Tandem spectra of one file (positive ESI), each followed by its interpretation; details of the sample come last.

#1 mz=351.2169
tall (above 30% of base peak): 333.208 [C20H29O4+] 334.211
medium (10-30%): 157.065 [C11H9O+] 173.131 [C13H17+] 175.150 [C13H19+] 177.087 241.192 259.206 [C18H27O+] 260.211 335.229
Annotation: The ion is C20H31O5+. (p = 0.97). Observed at 278 s.

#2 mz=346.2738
tall (above 30% of base peak): 226.214 [C14H28NO+] 305.249 [C20H33O2+] 306.243 [C19H32NO2+]
medium (10-30%): 95.085 [C7H11+] 178.167 189.160 228.112 229.122 259.242 [C19H31+] 327.221
Annotation: The ion is C22H36NO2+. (p = 0.93). Observed at 449 s.

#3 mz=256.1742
tall (above 30% of base peak): 133.089 239.151 [C10H23O6+] 240.147
short (below 10%): 128.132 159.947
Annotation: The ion is C10H26NO6+. Likely class: Organooxygen compounds. (p = 0.99). Observed at 108 s.

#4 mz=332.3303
tall (above 30% of base peak): 332.332 [precursor]
medium (10-30%): 240.269 [C16H34N+]
short (below 10%): 91.055 [C7H7+] 92.059 241.273 287.268
Annotation: [M]+ of C23H42N: Benzyl-dimethyl-tetradecylammonium, CCCCCCCCCCCCCC[N+](C)(C)Cc1ccccc1, or an isomer much like it. Likely class: Benzene and substituted derivatives. (p = 0.97). Observed at 386 s.
Ranked candidates for C23H42N [M]+: Benzyl-dimethyl-tetradecylammonium, CCCCCCCCCCCCCC[N+](C)(C)Cc1ccccc1: 0.97; other: 0.03

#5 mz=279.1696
tall (above 30% of base peak): 120.080 [C8H10N+] 279.172 [precursor]
medium (10-30%): 86.098 [C5H12N+] 188.104 261.932
short (below 10%): 121.084 132.053 140.044 149.100 161.111
Annotation: Ion C15H23N2O3+, likely [M+H]+ of C15H22N2O3; structure open. Likely class: Carboxylic acids and derivatives. (p = 0.94). Observed at 161 s.
Ranked candidates for C15H22N2O3 [M+H]+: H-Phe-Leu-OH, CC(C)CC(NC(=O)C(N)Cc1ccccc1)C(=O)O: 0.13; Phenylalanylisoleucine, CCC(C)C(NC(=O)C(N)Cc1ccccc1)C(=O)O: 0.11; other: 0.76

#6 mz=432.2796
tall (above 30% of base peak): 415.255 [C18H39O10+] 432.280 [precursor]
medium (10-30%): 228.123 [C11H18NO4+] 416.259
short (below 10%): 133.085 [C6H13O3+] 159.117 221.140 230.113 371.224 [C16H35O9+] 417.261
Annotation: The ion is C18H42NO10+. Another ion of the same compound would help confirm this. (p = 0.90). Observed at 155 s.

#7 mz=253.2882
tall (above 30% of base peak): 85.103 [C6H13+]
medium (10-30%): 99.116 [C7H15+] 100.120 127.147 [C9H19+] 128.153 141.167 149.109 170.204 197.230 212.235
Annotation: The ion is C18H37+. (p = 0.99). Observed at 516 s.

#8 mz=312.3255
tall (above 30% of base peak): 85.102 [C6H13+] 99.118 [C7H15+] 113.131 [C8H17+] 127.151 141.164 [C10H21+]
medium (10-30%): 86.111 97.101 [C7H13+] 114.136 155.179 [C11H23+] 183.207
Annotation: The ion is C20H42NO+. (p = 0.98). Observed at 516 s.

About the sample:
Acquired on: maXis
Preparation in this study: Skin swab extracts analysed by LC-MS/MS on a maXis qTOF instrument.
Sample: run type: pooled QC
Data set: skin swabs
